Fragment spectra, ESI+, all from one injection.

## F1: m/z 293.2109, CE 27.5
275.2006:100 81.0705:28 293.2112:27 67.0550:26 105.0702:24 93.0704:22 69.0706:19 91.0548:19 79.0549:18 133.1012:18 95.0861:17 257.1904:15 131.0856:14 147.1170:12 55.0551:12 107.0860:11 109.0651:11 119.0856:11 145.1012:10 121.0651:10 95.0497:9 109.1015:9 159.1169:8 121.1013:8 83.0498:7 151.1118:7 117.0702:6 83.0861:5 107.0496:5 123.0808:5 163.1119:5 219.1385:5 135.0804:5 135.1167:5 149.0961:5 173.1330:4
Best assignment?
Likely formula C18H28O3 ([M+H]+, ion C18H29O3+).
Annotated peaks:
  m/z 293.2112 C18H29O3+ precursor
  m/z 275.2006 C18H27O2+
  m/z 257.1904 C18H25O+
  m/z 219.1385 C14H19O2+
  m/z 173.1330 C13H17+
  m/z 163.1119 C11H15O+
  m/z 159.1169 C12H15+
  m/z 151.1118 C10H15O+
  m/z 149.0961 C10H13O+
  m/z 147.1170 C11H15+
  m/z 145.1012 C11H13+
  m/z 135.1167 C10H15+
  m/z 135.0804 C9H11O+
  m/z 133.1012 C10H13+
  m/z 131.0856 C10H11+
  m/z 123.0808 C8H11O+
  m/z 121.1013 C9H13+
  m/z 121.0651 C8H9O+
  m/z 119.0856 C9H11+
  m/z 117.0702 C9H9+
  m/z 109.1015 C8H13+
  m/z 109.0651 C7H9O+
  m/z 107.0860 C8H11+
  m/z 107.0496 C7H7O+
  m/z 105.0702 C8H9+
  m/z 95.0861 C7H11+
  m/z 95.0497 C6H7O+
  m/z 93.0704 C7H9+
  m/z 91.0548 C7H7+
  m/z 83.0861 C6H11+
  m/z 83.0498 C5H7O+
  m/z 81.0705 C6H9+
  m/z 79.0549 C6H7+
  m/z 69.0706 C5H9+
  m/z 67.0550 C5H7+
  m/z 55.0551 C4H7+

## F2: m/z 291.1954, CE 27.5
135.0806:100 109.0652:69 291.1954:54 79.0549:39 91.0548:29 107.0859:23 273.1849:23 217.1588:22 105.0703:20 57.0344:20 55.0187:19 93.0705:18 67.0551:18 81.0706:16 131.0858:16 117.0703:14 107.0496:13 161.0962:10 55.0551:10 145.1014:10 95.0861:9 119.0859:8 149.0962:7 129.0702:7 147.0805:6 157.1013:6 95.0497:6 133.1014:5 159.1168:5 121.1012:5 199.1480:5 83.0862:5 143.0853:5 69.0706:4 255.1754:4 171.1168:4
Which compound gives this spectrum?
The ion is C18H27O3+.
Annotated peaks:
  m/z 291.1954 C18H27O3+ precursor
  m/z 273.1849 C18H25O2+
  m/z 217.1588 C15H21O+
  m/z 199.1480 C15H19+
  m/z 161.0962 C11H13O+
  m/z 159.1168 C12H15+
  m/z 157.1013 C12H13+
  m/z 149.0962 C10H13O+
  m/z 147.0805 C10H11O+
  m/z 145.1014 C11H13+
  m/z 143.0853 C11H11+
  m/z 135.0806 C9H11O+
  m/z 133.1014 C10H13+
  m/z 131.0858 C10H11+
  m/z 129.0702 C10H9+
  m/z 121.1012 C9H13+
  m/z 119.0859 C9H11+
  m/z 117.0703 C9H9+
  m/z 109.0652 C7H9O+
  m/z 107.0859 C8H11+
  m/z 107.0496 C7H7O+
  m/z 105.0703 C8H9+
  m/z 95.0861 C7H11+
  m/z 95.0497 C6H7O+
  m/z 93.0705 C7H9+
  m/z 91.0548 C7H7+
  m/z 83.0862 C6H11+
  m/z 81.0706 C6H9+
  m/z 79.0549 C6H7+
  m/z 67.0551 C5H7+
  m/z 57.0344 C3H5O+
  m/z 55.0551 C4H7+
  m/z 55.0187 C3H3O+

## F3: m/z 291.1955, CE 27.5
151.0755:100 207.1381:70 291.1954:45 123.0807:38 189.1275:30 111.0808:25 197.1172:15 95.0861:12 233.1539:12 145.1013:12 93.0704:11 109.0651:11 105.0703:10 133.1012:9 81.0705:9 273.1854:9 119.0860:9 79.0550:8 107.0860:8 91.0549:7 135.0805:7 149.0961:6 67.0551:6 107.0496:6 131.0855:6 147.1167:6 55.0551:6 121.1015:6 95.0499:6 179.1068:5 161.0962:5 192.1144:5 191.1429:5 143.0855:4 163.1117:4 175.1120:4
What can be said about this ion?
The ion is C18H27O3+.
Annotated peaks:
  m/z 291.1954 C18H27O3+ precursor
  m/z 273.1854 C18H25O2+
  m/z 233.1539 C15H21O2+
  m/z 207.1381 C13H19O2+
  m/z 197.1172 C11H17O3+
  m/z 191.1429 C13H19O+
  m/z 189.1275 C13H17O+
  m/z 179.1068 C11H15O2+
  m/z 175.1120 C12H15O+
  m/z 163.1117 C11H15O+
  m/z 161.0962 C11H13O+
  m/z 151.0755 C9H11O2+
  m/z 149.0961 C10H13O+
  m/z 147.1167 C11H15+
  m/z 145.1013 C11H13+
  m/z 143.0855 C11H11+
  m/z 135.0805 C9H11O+
  m/z 133.1012 C10H13+
  m/z 131.0855 C10H11+
  m/z 123.0807 C8H11O+
  m/z 121.1015 C9H13+
  m/z 119.0860 C9H11+
  m/z 111.0808 C7H11O+
  m/z 109.0651 C7H9O+
  m/z 107.0860 C8H11+
  m/z 107.0496 C7H7O+
  m/z 105.0703 C8H9+
  m/z 95.0861 C7H11+
  m/z 95.0499 C6H7O+
  m/z 93.0704 C7H9+
  m/z 91.0549 C7H7+
  m/z 81.0705 C6H9+
  m/z 79.0550 C6H7+
  m/z 67.0551 C5H7+
  m/z 55.0551 C4H7+

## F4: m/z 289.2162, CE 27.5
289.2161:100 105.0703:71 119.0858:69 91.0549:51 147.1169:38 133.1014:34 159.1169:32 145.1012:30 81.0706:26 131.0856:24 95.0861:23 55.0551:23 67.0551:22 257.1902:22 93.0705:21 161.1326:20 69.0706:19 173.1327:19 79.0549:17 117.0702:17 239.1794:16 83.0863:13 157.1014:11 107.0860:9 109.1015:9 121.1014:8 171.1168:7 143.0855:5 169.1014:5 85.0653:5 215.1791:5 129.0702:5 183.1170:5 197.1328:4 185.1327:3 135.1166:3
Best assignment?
The ion is C19H29O2+.
Annotated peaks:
  m/z 289.2161 C19H29O2+ precursor
  m/z 257.1902 C18H25O+
  m/z 239.1794 C18H23+
  m/z 215.1791 C16H23+
  m/z 185.1327 C14H17+
  m/z 173.1327 C13H17+
  m/z 171.1168 C13H15+
  m/z 161.1326 C12H17+
  m/z 159.1169 C12H15+
  m/z 157.1014 C12H13+
  m/z 147.1169 C11H15+
  m/z 145.1012 C11H13+
  m/z 143.0855 C11H11+
  m/z 135.1166 C10H15+
  m/z 133.1014 C10H13+
  m/z 131.0856 C10H11+
  m/z 129.0702 C10H9+
  m/z 121.1014 C9H13+
  m/z 119.0858 C9H11+
  m/z 117.0702 C9H9+
  m/z 109.1015 C8H13+
  m/z 107.0860 C8H11+
  m/z 105.0703 C8H9+
  m/z 95.0861 C7H11+
  m/z 93.0705 C7H9+
  m/z 91.0549 C7H7+
  m/z 85.0653 C5H9O+
  m/z 83.0863 C6H11+
  m/z 81.0706 C6H9+
  m/z 79.0549 C6H7+
  m/z 69.0706 C5H9+
  m/z 67.0551 C5H7+
  m/z 55.0551 C4H7+

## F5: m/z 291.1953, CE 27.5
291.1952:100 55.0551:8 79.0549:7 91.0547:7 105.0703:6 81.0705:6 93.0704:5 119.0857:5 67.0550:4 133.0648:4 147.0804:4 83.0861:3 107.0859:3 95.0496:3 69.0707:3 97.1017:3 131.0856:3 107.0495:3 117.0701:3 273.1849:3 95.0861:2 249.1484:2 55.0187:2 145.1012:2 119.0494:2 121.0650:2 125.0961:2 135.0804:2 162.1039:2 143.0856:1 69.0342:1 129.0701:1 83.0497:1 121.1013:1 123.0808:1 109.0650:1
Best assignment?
The ion is C18H27O3+.
Annotated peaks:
  m/z 291.1952 C18H27O3+ precursor
  m/z 273.1849 C18H25O2+
  m/z 249.1484 C15H21O3+
  m/z 162.1039 C11H14O+•
  m/z 147.0804 C10H11O+
  m/z 145.1012 C11H13+
  m/z 143.0856 C11H11+
  m/z 135.0804 C9H11O+
  m/z 133.0648 C9H9O+
  m/z 131.0856 C10H11+
  m/z 129.0701 C10H9+
  m/z 125.0961 C8H13O+
  m/z 123.0808 C8H11O+
  m/z 121.1013 C9H13+
  m/z 121.0650 C8H9O+
  m/z 119.0857 C9H11+
  m/z 119.0494 C8H7O+
  m/z 117.0701 C9H9+
  m/z 109.0650 C7H9O+
  m/z 107.0859 C8H11+
  m/z 107.0495 C7H7O+
  m/z 105.0703 C8H9+
  m/z 97.1017 C7H13+
  m/z 95.0861 C7H11+
  m/z 95.0496 C6H7O+
  m/z 93.0704 C7H9+
  m/z 91.0547 C7H7+
  m/z 83.0861 C6H11+
  m/z 83.0497 C5H7O+
  m/z 81.0705 C6H9+
  m/z 79.0549 C6H7+
  m/z 69.0707 C5H9+
  m/z 69.0342 C4H5O+
  m/z 67.0550 C5H7+
  m/z 55.0551 C4H7+
  m/z 55.0187 C3H3O+

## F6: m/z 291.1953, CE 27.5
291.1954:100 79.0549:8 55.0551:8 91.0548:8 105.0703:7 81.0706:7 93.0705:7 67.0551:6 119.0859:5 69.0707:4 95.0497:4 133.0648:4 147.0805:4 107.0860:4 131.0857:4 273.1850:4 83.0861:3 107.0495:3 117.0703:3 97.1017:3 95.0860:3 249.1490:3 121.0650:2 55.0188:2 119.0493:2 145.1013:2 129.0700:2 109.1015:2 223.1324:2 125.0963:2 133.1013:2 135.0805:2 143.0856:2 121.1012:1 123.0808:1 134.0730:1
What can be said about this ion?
The ion is C18H27O3+.
Annotated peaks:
  m/z 291.1954 C18H27O3+ precursor
  m/z 273.1850 C18H25O2+
  m/z 249.1490 C15H21O3+
  m/z 223.1324 C13H19O3+
  m/z 147.0805 C10H11O+
  m/z 145.1013 C11H13+
  m/z 143.0856 C11H11+
  m/z 135.0805 C9H11O+
  m/z 134.0730 C9H10O+•
  m/z 133.1013 C10H13+
  m/z 133.0648 C9H9O+
  m/z 131.0857 C10H11+
  m/z 129.0700 C10H9+
  m/z 125.0963 C8H13O+
  m/z 123.0808 C8H11O+
  m/z 121.1012 C9H13+
  m/z 121.0650 C8H9O+
  m/z 119.0859 C9H11+
  m/z 119.0493 C8H7O+
  m/z 117.0703 C9H9+
  m/z 109.1015 C8H13+
  m/z 107.0860 C8H11+
  m/z 107.0495 C7H7O+
  m/z 105.0703 C8H9+
  m/z 97.1017 C7H13+
  m/z 95.0860 C7H11+
  m/z 95.0497 C6H7O+
  m/z 93.0705 C7H9+
  m/z 91.0548 C7H7+
  m/z 83.0861 C6H11+
  m/z 81.0706 C6H9+
  m/z 79.0549 C6H7+
  m/z 69.0707 C5H9+
  m/z 67.0551 C5H7+
  m/z 55.0551 C4H7+
  m/z 55.0188 C3H3O+

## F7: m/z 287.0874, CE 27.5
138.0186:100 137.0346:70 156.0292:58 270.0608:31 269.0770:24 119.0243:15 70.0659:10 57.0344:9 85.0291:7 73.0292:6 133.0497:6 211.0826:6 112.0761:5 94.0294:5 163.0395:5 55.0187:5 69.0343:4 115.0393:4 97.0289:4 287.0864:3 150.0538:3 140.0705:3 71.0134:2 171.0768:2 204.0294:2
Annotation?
Likely formula C11H14N2O7 ([M+H]+, ion C11H15N2O7+).
Annotated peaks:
  m/z 287.0864 C11H15N2O7+ precursor
  m/z 270.0608 C11H12NO7+
  m/z 269.0770 C11H13N2O6+
  m/z 163.0395 C9H7O3+
  m/z 156.0292 C6H6NO4+
  m/z 138.0186 C6H4NO3+
  m/z 137.0346 C6H5N2O2+
  m/z 133.0497 C5H9O4+
  m/z 112.0761 C6H10NO+
  m/z 94.0294 C5H4NO+
  m/z 85.0291 C4H5O2+
  m/z 73.0292 C3H5O2+
  m/z 70.0659 C4H8N+
  m/z 69.0343 C4H5O+
  m/z 57.0344 C3H5O+
  m/z 55.0187 C3H3O+

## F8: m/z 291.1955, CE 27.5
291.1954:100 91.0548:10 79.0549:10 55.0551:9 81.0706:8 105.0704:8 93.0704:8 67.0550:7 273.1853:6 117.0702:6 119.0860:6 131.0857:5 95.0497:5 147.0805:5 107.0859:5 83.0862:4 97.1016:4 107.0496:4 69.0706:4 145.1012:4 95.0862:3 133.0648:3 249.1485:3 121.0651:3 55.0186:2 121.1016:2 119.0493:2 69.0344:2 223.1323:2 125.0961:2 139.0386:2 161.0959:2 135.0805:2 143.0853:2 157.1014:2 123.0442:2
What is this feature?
The ion is C18H27O3+.
Annotated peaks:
  m/z 291.1954 C18H27O3+ precursor
  m/z 273.1853 C18H25O2+
  m/z 249.1485 C15H21O3+
  m/z 223.1323 C13H19O3+
  m/z 161.0959 C11H13O+
  m/z 157.1014 C12H13+
  m/z 147.0805 C10H11O+
  m/z 145.1012 C11H13+
  m/z 143.0853 C11H11+
  m/z 139.0386 C7H7O3+
  m/z 135.0805 C9H11O+
  m/z 133.0648 C9H9O+
  m/z 131.0857 C10H11+
  m/z 125.0961 C8H13O+
  m/z 123.0442 C7H7O2+
  m/z 121.1016 C9H13+
  m/z 121.0651 C8H9O+
  m/z 119.0860 C9H11+
  m/z 119.0493 C8H7O+
  m/z 117.0702 C9H9+
  m/z 107.0859 C8H11+
  m/z 107.0496 C7H7O+
  m/z 105.0704 C8H9+
  m/z 97.1016 C7H13+
  m/z 95.0862 C7H11+
  m/z 95.0497 C6H7O+
  m/z 93.0704 C7H9+
  m/z 91.0548 C7H7+
  m/z 83.0862 C6H11+
  m/z 81.0706 C6H9+
  m/z 79.0549 C6H7+
  m/z 69.0706 C5H9+
  m/z 69.0344 C4H5O+
  m/z 67.0550 C5H7+
  m/z 55.0551 C4H7+
  m/z 55.0186 C3H3O+

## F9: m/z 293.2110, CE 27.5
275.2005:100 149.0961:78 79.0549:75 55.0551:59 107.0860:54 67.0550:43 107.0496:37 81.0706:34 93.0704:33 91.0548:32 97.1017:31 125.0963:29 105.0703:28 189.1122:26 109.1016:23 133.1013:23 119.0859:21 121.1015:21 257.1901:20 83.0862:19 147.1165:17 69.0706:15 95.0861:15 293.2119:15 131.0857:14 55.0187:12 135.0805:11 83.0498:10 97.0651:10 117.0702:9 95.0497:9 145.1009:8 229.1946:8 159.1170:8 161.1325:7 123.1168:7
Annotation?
Likely formula C18H28O3 ([M+H]+, ion C18H29O3+).
Annotated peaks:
  m/z 293.2119 C18H29O3+ precursor
  m/z 275.2005 C18H27O2+
  m/z 257.1901 C18H25O+
  m/z 229.1946 C17H25+
  m/z 161.1325 C12H17+
  m/z 159.1170 C12H15+
  m/z 149.0961 C10H13O+
  m/z 147.1165 C11H15+
  m/z 145.1009 C11H13+
  m/z 135.0805 C9H11O+
  m/z 133.1013 C10H13+
  m/z 131.0857 C10H11+
  m/z 125.0963 C8H13O+
  m/z 123.1168 C9H15+
  m/z 121.1015 C9H13+
  m/z 119.0859 C9H11+
  m/z 117.0702 C9H9+
  m/z 109.1016 C8H13+
  m/z 107.0860 C8H11+
  m/z 107.0496 C7H7O+
  m/z 105.0703 C8H9+
  m/z 97.1017 C7H13+
  m/z 97.0651 C6H9O+
  m/z 95.0861 C7H11+
  m/z 95.0497 C6H7O+
  m/z 93.0704 C7H9+
  m/z 91.0548 C7H7+
  m/z 83.0862 C6H11+
  m/z 83.0498 C5H7O+
  m/z 81.0706 C6H9+
  m/z 79.0549 C6H7+
  m/z 69.0706 C5H9+
  m/z 67.0550 C5H7+
  m/z 55.0551 C4H7+
  m/z 55.0187 C3H3O+

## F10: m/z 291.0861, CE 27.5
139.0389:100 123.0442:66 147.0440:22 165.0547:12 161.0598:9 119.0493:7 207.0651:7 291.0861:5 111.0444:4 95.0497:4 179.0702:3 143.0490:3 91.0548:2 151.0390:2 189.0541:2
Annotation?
C15H14O6, seen as [M+H]+. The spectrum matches epicatechin, Oc1cc(O)c2c(c1)OC(c1ccc(O)c(O)c1)C(O)C2 (MSI level 2). The isomer 3`,4,4`,5,7-Pentahydroxyflavan (Oc1cc(O)c2c(c1)OC(c1ccc(O)c(O)c1)CC2O) fits about as well.
Annotated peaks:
  m/z 291.0861 C15H15O6+ precursor
  m/z 207.0651 C11H11O4+
  m/z 189.0541 C11H9O3+
  m/z 179.0702 C10H11O3+
  m/z 165.0547 C9H9O3+
  m/z 161.0598 C10H9O2+
  m/z 151.0390 C8H7O3+
  m/z 147.0440 C9H7O2+
  m/z 143.0490 C10H7O+
  m/z 139.0389 C7H7O3+
  m/z 123.0442 C7H7O2+
  m/z 119.0493 C8H7O+
  m/z 111.0444 C6H7O2+
  m/z 95.0497 C6H7O+
  m/z 91.0548 C7H7+

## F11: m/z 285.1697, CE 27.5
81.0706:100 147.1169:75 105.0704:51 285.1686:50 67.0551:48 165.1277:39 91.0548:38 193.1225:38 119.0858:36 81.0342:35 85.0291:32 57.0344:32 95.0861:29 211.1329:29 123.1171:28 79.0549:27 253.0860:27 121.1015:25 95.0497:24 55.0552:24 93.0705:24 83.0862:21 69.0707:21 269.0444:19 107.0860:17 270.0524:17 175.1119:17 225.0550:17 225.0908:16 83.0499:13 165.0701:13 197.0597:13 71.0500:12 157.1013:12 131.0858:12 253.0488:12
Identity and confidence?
The ion is C15H25O5+.
Annotated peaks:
  m/z 285.1686 C15H25O5+ precursor
  m/z 211.1329 C12H19O3+
  m/z 193.1225 C12H17O2+
  m/z 175.1119 C12H15O+
  m/z 165.1277 C11H17O+
  m/z 157.1013 C12H13+
  m/z 147.1169 C11H15+
  m/z 131.0858 C10H11+
  m/z 123.1171 C9H15+
  m/z 121.1015 C9H13+
  m/z 119.0858 C9H11+
  m/z 107.0860 C8H11+
  m/z 105.0704 C8H9+
  m/z 95.0861 C7H11+
  m/z 95.0497 C6H7O+
  m/z 93.0705 C7H9+
  m/z 91.0548 C7H7+
  m/z 85.0291 C4H5O2+
  m/z 83.0862 C6H11+
  m/z 83.0499 C5H7O+
  m/z 81.0706 C6H9+
  m/z 81.0342 C5H5O+
  m/z 79.0549 C6H7+
  m/z 71.0500 C4H7O+
  m/z 69.0707 C5H9+
  m/z 67.0551 C5H7+
  m/z 57.0344 C3H5O+
  m/z 55.0552 C4H7+

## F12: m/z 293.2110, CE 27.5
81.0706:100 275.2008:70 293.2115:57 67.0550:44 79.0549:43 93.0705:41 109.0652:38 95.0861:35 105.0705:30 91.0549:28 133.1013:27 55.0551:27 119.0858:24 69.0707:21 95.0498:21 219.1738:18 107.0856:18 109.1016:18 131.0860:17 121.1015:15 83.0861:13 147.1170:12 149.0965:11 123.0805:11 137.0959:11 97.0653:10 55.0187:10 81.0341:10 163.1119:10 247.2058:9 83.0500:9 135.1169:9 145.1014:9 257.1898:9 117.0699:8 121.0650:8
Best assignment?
The ion is C18H29O3+. Class: Fatty Acyls.
Annotated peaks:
  m/z 293.2115 C18H29O3+ precursor
  m/z 275.2008 C18H27O2+
  m/z 257.1898 C18H25O+
  m/z 247.2058 C17H27O+
  m/z 219.1738 C15H23O+
  m/z 163.1119 C11H15O+
  m/z 149.0965 C10H13O+
  m/z 147.1170 C11H15+
  m/z 145.1014 C11H13+
  m/z 137.0959 C9H13O+
  m/z 135.1169 C10H15+
  m/z 133.1013 C10H13+
  m/z 131.0860 C10H11+
  m/z 123.0805 C8H11O+
  m/z 121.1015 C9H13+
  m/z 121.0650 C8H9O+
  m/z 119.0858 C9H11+
  m/z 117.0699 C9H9+
  m/z 109.1016 C8H13+
  m/z 109.0652 C7H9O+
  m/z 107.0856 C8H11+
  m/z 105.0705 C8H9+
  m/z 97.0653 C6H9O+
  m/z 95.0861 C7H11+
  m/z 95.0498 C6H7O+
  m/z 93.0705 C7H9+
  m/z 91.0549 C7H7+
  m/z 83.0861 C6H11+
  m/z 83.0500 C5H7O+
  m/z 81.0706 C6H9+
  m/z 81.0341 C5H5O+
  m/z 79.0549 C6H7+
  m/z 69.0707 C5H9+
  m/z 67.0550 C5H7+
  m/z 55.0551 C4H7+
  m/z 55.0187 C3H3O+

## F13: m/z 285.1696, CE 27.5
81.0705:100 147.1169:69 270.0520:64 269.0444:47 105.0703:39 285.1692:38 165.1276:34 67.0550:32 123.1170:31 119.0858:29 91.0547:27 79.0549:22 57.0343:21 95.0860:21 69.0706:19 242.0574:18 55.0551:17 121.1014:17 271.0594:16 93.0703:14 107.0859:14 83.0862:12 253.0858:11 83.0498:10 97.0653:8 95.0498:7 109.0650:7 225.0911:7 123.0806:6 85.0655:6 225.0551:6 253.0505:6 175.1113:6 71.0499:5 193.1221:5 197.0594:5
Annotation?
The ion is C15H25O5+.
Annotated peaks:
  m/z 285.1692 C15H25O5+ precursor
  m/z 193.1221 C12H17O2+
  m/z 175.1113 C12H15O+
  m/z 165.1276 C11H17O+
  m/z 147.1169 C11H15+
  m/z 123.1170 C9H15+
  m/z 123.0806 C8H11O+
  m/z 121.1014 C9H13+
  m/z 119.0858 C9H11+
  m/z 109.0650 C7H9O+
  m/z 107.0859 C8H11+
  m/z 105.0703 C8H9+
  m/z 97.0653 C6H9O+
  m/z 95.0860 C7H11+
  m/z 95.0498 C6H7O+
  m/z 93.0703 C7H9+
  m/z 91.0547 C7H7+
  m/z 85.0655 C5H9O+
  m/z 83.0862 C6H11+
  m/z 83.0498 C5H7O+
  m/z 81.0705 C6H9+
  m/z 79.0549 C6H7+
  m/z 71.0499 C4H7O+
  m/z 69.0706 C5H9+
  m/z 67.0550 C5H7+
  m/z 57.0343 C3H5O+
  m/z 55.0551 C4H7+

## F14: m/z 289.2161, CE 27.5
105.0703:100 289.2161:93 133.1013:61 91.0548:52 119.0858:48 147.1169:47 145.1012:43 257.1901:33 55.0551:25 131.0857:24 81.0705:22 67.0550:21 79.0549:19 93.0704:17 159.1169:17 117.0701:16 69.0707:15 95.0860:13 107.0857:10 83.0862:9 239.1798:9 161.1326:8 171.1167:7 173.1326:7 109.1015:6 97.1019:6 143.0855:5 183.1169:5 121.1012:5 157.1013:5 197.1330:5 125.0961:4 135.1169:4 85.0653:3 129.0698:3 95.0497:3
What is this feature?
The ion is C19H29O2+.
Annotated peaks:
  m/z 289.2161 C19H29O2+ precursor
  m/z 257.1901 C18H25O+
  m/z 239.1798 C18H23+
  m/z 173.1326 C13H17+
  m/z 171.1167 C13H15+
  m/z 161.1326 C12H17+
  m/z 159.1169 C12H15+
  m/z 157.1013 C12H13+
  m/z 147.1169 C11H15+
  m/z 145.1012 C11H13+
  m/z 143.0855 C11H11+
  m/z 133.1013 C10H13+
  m/z 131.0857 C10H11+
  m/z 121.1012 C9H13+
  m/z 119.0858 C9H11+
  m/z 117.0701 C9H9+
  m/z 109.1015 C8H13+
  m/z 107.0857 C8H11+
  m/z 105.0703 C8H9+
  m/z 97.1019 C7H13+
  m/z 95.0860 C7H11+
  m/z 93.0704 C7H9+
  m/z 91.0548 C7H7+
  m/z 83.0862 C6H11+
  m/z 81.0705 C6H9+
  m/z 79.0549 C6H7+
  m/z 69.0707 C5H9+
  m/z 67.0550 C5H7+
  m/z 55.0551 C4H7+

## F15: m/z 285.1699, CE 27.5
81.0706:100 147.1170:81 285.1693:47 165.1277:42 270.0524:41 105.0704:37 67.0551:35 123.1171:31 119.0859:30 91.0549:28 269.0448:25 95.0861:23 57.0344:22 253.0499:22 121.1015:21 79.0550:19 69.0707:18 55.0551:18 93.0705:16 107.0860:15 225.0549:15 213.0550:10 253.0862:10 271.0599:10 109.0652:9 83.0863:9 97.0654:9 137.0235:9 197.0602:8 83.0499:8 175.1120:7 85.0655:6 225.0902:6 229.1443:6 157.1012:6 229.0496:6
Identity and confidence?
The ion is C15H25O5+.
Annotated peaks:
  m/z 285.1693 C15H25O5+ precursor
  m/z 229.1443 C12H21O4+
  m/z 175.1120 C12H15O+
  m/z 165.1277 C11H17O+
  m/z 157.1012 C12H13+
  m/z 147.1170 C11H15+
  m/z 137.0235 C7H5O3+
  m/z 123.1171 C9H15+
  m/z 121.1015 C9H13+
  m/z 119.0859 C9H11+
  m/z 109.0652 C7H9O+
  m/z 107.0860 C8H11+
  m/z 105.0704 C8H9+
  m/z 97.0654 C6H9O+
  m/z 95.0861 C7H11+
  m/z 93.0705 C7H9+
  m/z 91.0549 C7H7+
  m/z 85.0655 C5H9O+
  m/z 83.0863 C6H11+
  m/z 83.0499 C5H7O+
  m/z 81.0706 C6H9+
  m/z 79.0550 C6H7+
  m/z 69.0707 C5H9+
  m/z 67.0551 C5H7+
  m/z 57.0344 C3H5O+
  m/z 55.0551 C4H7+

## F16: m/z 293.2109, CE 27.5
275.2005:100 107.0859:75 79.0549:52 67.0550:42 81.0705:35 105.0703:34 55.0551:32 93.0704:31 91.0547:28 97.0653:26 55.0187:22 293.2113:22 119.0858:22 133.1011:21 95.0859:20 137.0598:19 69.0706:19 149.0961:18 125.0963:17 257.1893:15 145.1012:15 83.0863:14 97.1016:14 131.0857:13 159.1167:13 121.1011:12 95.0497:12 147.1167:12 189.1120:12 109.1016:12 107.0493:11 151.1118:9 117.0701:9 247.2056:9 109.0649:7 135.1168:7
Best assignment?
The ion is C18H29O3+.
Annotated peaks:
  m/z 293.2113 C18H29O3+ precursor
  m/z 275.2005 C18H27O2+
  m/z 257.1893 C18H25O+
  m/z 247.2056 C17H27O+
  m/z 159.1167 C12H15+
  m/z 151.1118 C10H15O+
  m/z 149.0961 C10H13O+
  m/z 147.1167 C11H15+
  m/z 145.1012 C11H13+
  m/z 137.0598 C8H9O2+
  m/z 135.1168 C10H15+
  m/z 133.1011 C10H13+
  m/z 131.0857 C10H11+
  m/z 125.0963 C8H13O+
  m/z 121.1011 C9H13+
  m/z 119.0858 C9H11+
  m/z 117.0701 C9H9+
  m/z 109.1016 C8H13+
  m/z 109.0649 C7H9O+
  m/z 107.0859 C8H11+
  m/z 107.0493 C7H7O+
  m/z 105.0703 C8H9+
  m/z 97.1016 C7H13+
  m/z 97.0653 C6H9O+
  m/z 95.0859 C7H11+
  m/z 95.0497 C6H7O+
  m/z 93.0704 C7H9+
  m/z 91.0547 C7H7+
  m/z 83.0863 C6H11+
  m/z 81.0705 C6H9+
  m/z 79.0549 C6H7+
  m/z 69.0706 C5H9+
  m/z 67.0550 C5H7+
  m/z 55.0551 C4H7+
  m/z 55.0187 C3H3O+

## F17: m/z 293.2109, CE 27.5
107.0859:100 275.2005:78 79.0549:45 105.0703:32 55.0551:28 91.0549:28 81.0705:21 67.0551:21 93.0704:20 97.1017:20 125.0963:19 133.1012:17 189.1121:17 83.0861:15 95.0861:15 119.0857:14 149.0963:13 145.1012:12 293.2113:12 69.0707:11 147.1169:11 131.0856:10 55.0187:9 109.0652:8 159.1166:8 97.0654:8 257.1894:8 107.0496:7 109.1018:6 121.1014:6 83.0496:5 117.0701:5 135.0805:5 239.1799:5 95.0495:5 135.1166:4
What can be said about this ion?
The ion is C18H29O3+.
Annotated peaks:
  m/z 293.2113 C18H29O3+ precursor
  m/z 275.2005 C18H27O2+
  m/z 257.1894 C18H25O+
  m/z 239.1799 C18H23+
  m/z 159.1166 C12H15+
  m/z 149.0963 C10H13O+
  m/z 147.1169 C11H15+
  m/z 145.1012 C11H13+
  m/z 135.1166 C10H15+
  m/z 135.0805 C9H11O+
  m/z 133.1012 C10H13+
  m/z 131.0856 C10H11+
  m/z 125.0963 C8H13O+
  m/z 121.1014 C9H13+
  m/z 119.0857 C9H11+
  m/z 117.0701 C9H9+
  m/z 109.1018 C8H13+
  m/z 109.0652 C7H9O+
  m/z 107.0859 C8H11+
  m/z 107.0496 C7H7O+
  m/z 105.0703 C8H9+
  m/z 97.1017 C7H13+
  m/z 97.0654 C6H9O+
  m/z 95.0861 C7H11+
  m/z 95.0495 C6H7O+
  m/z 93.0704 C7H9+
  m/z 91.0549 C7H7+
  m/z 83.0861 C6H11+
  m/z 83.0496 C5H7O+
  m/z 81.0705 C6H9+
  m/z 79.0549 C6H7+
  m/z 69.0707 C5H9+
  m/z 67.0551 C5H7+
  m/z 55.0551 C4H7+
  m/z 55.0187 C3H3O+

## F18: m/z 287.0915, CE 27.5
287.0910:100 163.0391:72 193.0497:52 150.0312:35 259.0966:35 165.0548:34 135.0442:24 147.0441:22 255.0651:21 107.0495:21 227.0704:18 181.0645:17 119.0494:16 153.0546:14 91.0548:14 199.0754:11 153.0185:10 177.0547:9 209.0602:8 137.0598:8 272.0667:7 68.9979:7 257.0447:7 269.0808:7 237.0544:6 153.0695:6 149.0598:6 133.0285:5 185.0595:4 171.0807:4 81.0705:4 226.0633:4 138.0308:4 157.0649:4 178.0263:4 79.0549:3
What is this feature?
The ion is C16H15O5+.
Annotated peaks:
  m/z 287.0910 C16H15O5+ precursor
  m/z 269.0808 C16H13O4+
  m/z 259.0966 C15H15O4+
  m/z 257.0447 C14H9O5+
  m/z 255.0651 C15H11O4+
  m/z 237.0544 C15H9O3+
  m/z 227.0704 C14H11O3+
  m/z 209.0602 C14H9O2+
  m/z 199.0754 C13H11O2+
  m/z 193.0497 C10H9O4+
  m/z 185.0595 C12H9O2+
  m/z 181.0645 C13H9O+
  m/z 177.0547 C10H9O3+
  m/z 171.0807 C12H11O+
  m/z 165.0548 C9H9O3+
  m/z 163.0391 C9H7O3+
  m/z 157.0649 C11H9O+
  m/z 153.0695 C12H9+
  m/z 153.0546 C8H9O3+
  m/z 153.0185 C7H5O4+
  m/z 150.0312 C8H6O3+•
  m/z 149.0598 C9H9O2+
  m/z 147.0441 C9H7O2+
  m/z 137.0598 C8H9O2+
  m/z 135.0442 C8H7O2+
  m/z 133.0285 C8H5O2+
  m/z 119.0494 C8H7O+
  m/z 107.0495 C7H7O+
  m/z 91.0548 C7H7+
  m/z 81.0705 C6H9+
  m/z 79.0549 C6H7+
  m/z 68.9979 C3HO2+

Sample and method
Species named by the depositors: Wisteria sinensis
Instrument: Q Exactive
Project: Reference metabolome of Wisteria sinensis, several tissues, redundant spectra removed
